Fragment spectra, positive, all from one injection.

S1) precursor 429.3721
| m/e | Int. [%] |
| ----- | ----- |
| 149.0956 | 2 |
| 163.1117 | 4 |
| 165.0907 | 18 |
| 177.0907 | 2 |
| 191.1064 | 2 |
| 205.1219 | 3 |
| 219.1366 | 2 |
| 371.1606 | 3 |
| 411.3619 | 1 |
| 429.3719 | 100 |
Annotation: Ion formula C29H49O2+; adduct and structure open. Class: Prenol lipids. Confidence 0.98. Retention time: 680 s.
Annotated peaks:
- 429.3719 = C29H49O2+ (precursor)
- 411.3619 = C29H47O+ loss of H2O
- 219.1366 = C14H19O2+
- 205.1219 = C13H17O2+
- 191.1064 = C12H15O2+
- 177.0907 = C11H13O2+
- 165.0907 = C10H13O2+
- 163.1117 = C11H15O+
- 149.0956 = C10H13O+
Structure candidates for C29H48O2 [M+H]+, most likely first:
- Cc1c(C)c2c(c(C)c1O)CCC(C)(C=CCC(C)CCCC(C)CCCC(C)C)O2, p=26%
- none of these, p=74%

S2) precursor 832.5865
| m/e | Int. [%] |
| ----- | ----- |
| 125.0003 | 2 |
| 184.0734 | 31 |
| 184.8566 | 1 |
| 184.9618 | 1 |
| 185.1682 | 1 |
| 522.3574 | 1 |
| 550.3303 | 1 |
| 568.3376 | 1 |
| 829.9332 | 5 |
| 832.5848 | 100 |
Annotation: Lipid: PC 40:7 (C48H82NO8P, [M+H]+). Retention time: 367 s.
Annotated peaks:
- 832.5848 = C48H83NO8P+ (precursor)
- 184.0734 = C5H15NO4P+
- 125.0003 = C2H6O4P+

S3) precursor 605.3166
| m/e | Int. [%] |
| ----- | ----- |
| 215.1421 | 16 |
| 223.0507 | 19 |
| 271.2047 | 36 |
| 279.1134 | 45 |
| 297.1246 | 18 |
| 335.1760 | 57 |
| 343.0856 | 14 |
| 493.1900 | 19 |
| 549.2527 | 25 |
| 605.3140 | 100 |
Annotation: Tentative: Bis (2,4-di-tert-butylphenyl) pentaerythritol diphosphite (C33H50O6P2, [M+H]+), c1cc(C(C)(C)C)cc(C(C)(C)C)c1OP1OCC2(CO1)COP(Oc1ccc(C(C)(C)C)cc1C(C)(C)C)OC2, or a close isomer. Retention time: 434 s.
Annotated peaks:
- 605.3140 = C33H51O6P2+ (precursor)
- 271.2047 = C19H27O+
- 215.1421 = C15H19O+

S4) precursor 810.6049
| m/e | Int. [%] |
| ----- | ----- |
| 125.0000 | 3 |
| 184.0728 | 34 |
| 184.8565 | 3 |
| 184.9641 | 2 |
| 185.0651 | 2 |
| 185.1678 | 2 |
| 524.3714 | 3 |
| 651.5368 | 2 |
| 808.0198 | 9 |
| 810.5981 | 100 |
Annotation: Level 3: PC 38:4 | C46H84NO8P | [M+H]+. Retention time: 406 s.
Annotated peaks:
- 810.5981 = C46H85NO8P+ (precursor)
- 651.5368 = C43H71O4+
- 524.3714 = C26H55NO7P+
- 184.0728 = C5H15NO4P+
- 125.0000 = C2H6O4P+

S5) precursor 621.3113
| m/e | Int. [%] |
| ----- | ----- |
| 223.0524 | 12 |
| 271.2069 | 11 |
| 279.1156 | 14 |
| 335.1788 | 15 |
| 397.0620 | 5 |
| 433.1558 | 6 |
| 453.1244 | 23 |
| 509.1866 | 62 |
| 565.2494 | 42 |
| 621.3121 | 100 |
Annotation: Ion C33H51O7P2+, likely [M+H]+ of C33H50O7P2; structure open. Class: Benzene and substituted derivatives. Confidence 0.95. Retention time: 286 s.
Annotated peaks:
- 621.3121 = C33H51O7P2+ (precursor)
- 565.2494 = C29H43O7P2+ loss of C4H8
- 509.1866 = C25H35O7P2+
- 453.1244 = C21H27O7P2+
- 433.1558 = C19H31O7P2+
- 397.0620 = C17H19O7P2+
- 271.2069 = C19H27O+
- 223.0524 = C11H12O3P+
Structure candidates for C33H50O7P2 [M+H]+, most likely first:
- CC(C)(C)c1ccc(OP2OCC3(CO2)COP(=O)(Oc2ccc(C(C)(C)C)cc2C(C)(C)C)OC3)c(C(C)(C)C)c1, p=30%
- CC(C)(C)c1ccc(OP2(=O)OCC3(CO2)COP(=O)(c2ccc(C(C)(C)C)cc2C(C)(C)C)OC3)c(C(C)(C)C)c1 (in silico), p=4%
- none of these, p=66%

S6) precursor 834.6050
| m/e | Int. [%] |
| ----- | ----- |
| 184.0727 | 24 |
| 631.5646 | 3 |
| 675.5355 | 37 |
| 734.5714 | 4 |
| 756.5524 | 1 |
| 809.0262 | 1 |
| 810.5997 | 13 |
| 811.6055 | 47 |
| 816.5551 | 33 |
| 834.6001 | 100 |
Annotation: phosphatidylcholine; PC 40:6; C48H84NO8P; [M+H]+. Retention time: 389 s.
Annotated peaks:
- 834.6001 = C48H85NO8P+ (precursor)
- 631.5646 = C41H75O4+
- 184.0727 = C5H15NO4P+

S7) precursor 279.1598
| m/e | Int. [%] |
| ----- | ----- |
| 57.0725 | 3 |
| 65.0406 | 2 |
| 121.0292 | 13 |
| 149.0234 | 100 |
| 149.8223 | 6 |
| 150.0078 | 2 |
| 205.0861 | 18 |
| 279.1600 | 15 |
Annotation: Ion C16H23O4+, likely [M+H]+ of C16H22O4; structure open. Class: Benzene and substituted derivatives. Confidence 0.96. Retention time: 565 s.
Annotated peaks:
- 279.1600 = C16H23O4+ (precursor)
- 205.0861 = C12H13O3+ loss of C4H10O
- 149.0234 = C8H5O3+
- 121.0292 = C7H5O2+
Structure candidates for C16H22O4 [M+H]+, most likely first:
- Octyl hydrogen phthalate, CCCCCCCCOC(=O)c1ccccc1C(=O)O, p=45%
- Dibutyl phthalate, CCCCOC(=O)c1ccccc1C(=O)OCCCC, p=16%
- Diisobutyl phthalate, CC(C)COC(=O)c1ccccc1C(=O)OCC(C)C, p=4%
- MEHP, CCCCC(CC)COC(=O)c1ccccc1C(=O)O, p=3%
- none of these, p=32%

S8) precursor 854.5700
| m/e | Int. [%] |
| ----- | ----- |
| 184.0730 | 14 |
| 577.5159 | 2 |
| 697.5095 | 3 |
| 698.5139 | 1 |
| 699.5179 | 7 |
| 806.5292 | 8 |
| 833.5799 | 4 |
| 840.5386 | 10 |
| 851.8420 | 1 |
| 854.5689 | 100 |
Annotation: PC 42:10, C50H80NO8P, [M+H]+; phosphatidylcholine by its class-specific fragments. Retention time: 341 s.
Annotated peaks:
- 854.5689 = C50H81NO8P+ (precursor)
- 806.5292 = C49H75O7P+•
- 577.5159 = C37H69O4+
- 184.0730 = C5H15NO4P+

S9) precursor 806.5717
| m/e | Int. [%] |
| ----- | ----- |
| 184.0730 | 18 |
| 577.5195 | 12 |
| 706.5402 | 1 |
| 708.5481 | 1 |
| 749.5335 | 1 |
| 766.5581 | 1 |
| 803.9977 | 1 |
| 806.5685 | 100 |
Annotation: Lipid: PC 38:6 (C46H80NO8P, [M+H]+). Retention time: 351 s.
Annotated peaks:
- 806.5685 = C46H81NO8P+ (precursor)
- 577.5195 = C37H69O4+
- 184.0730 = C5H15NO4P+

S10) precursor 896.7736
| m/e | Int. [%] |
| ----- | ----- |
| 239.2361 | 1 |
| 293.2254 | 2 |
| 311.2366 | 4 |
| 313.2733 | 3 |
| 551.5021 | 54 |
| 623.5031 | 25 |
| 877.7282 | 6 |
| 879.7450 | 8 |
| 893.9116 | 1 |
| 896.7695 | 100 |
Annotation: triacylglycerol; TG 54:6; C57H98O6; [M+NH4]+. Retention time: 613 s.
Annotated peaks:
- 896.7695 = C57H102NO6+ (precursor)
- 879.7450 = C57H99O6+ loss of NH3
- 623.5031 = C41H67O4+
- 551.5021 = C35H67O4+
- 313.2733 = C19H37O3+
- 311.2366 = C22H31O+
- 293.2254 = C22H29+

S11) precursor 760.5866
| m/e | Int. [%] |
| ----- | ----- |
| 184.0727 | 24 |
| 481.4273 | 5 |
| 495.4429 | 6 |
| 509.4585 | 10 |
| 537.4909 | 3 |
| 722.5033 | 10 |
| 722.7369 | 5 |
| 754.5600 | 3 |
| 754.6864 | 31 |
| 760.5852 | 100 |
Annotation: Level 3: PC 34:1 | C42H82NO8P | [M+H]+. Sum composition; the individual chains are not resolved. Retention time: 591 s.
Annotated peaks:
- 760.5852 = C42H83NO8P+ (precursor)
- 537.4909 = C34H65O4+
- 509.4585 = C32H61O4+
- 495.4429 = C31H59O4+
- 481.4273 = C30H57O4+
- 184.0727 = C5H15NO4P+

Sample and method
Sample origin: Mus musculus
Time: 1 year old
Material: retinal tissue
Genotype: Abca1/Abcg1 double knockout, cone specific
Title: Metabolomics Workbench ST000682 - GNPS - Retinal tissue knockout to study efflux of cholesterol (AGCA1/G1 double KO - TY and LysM cre) - part II
